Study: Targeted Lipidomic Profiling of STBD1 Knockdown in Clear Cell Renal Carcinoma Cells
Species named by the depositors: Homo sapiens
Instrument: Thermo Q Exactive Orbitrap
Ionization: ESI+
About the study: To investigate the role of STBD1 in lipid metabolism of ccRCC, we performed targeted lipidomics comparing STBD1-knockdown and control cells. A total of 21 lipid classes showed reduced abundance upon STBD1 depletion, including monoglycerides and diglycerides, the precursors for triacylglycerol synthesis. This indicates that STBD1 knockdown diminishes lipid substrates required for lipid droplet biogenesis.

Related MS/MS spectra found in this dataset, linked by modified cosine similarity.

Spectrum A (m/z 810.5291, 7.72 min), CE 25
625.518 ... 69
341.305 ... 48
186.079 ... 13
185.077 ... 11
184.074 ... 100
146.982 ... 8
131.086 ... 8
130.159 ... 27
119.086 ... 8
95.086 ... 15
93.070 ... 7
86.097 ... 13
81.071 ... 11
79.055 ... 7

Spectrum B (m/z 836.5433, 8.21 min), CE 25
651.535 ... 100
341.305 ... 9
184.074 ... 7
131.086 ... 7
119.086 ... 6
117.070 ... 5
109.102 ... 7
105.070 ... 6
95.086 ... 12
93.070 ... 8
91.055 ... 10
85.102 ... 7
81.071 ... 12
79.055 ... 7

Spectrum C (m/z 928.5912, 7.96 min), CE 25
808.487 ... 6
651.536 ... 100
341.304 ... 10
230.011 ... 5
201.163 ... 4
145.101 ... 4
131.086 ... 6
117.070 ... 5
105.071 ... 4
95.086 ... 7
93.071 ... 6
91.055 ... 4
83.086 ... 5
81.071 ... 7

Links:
C - B: 92.048 (+C3H8O3)
B - A: 26.014 (+C2H2)

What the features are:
B: Level 3: PS 40:6 | C46H78NO10P | [M+H]+.
C: Fragment formulas: 651.536 C36H76O7P+, 131.086 C10H11+, 117.070 C9H9+, 95.086 C7H11+, 93.071 C7H9+, 81.071 C6H9+. Fragments are those of a phosphatidylinositol. Mass fits PI 40:6, C49H83O13P, as [M+NH4]+.
A: Likely formula C44H76NO10P ([M+H]+, ion C44H77NO10P+).
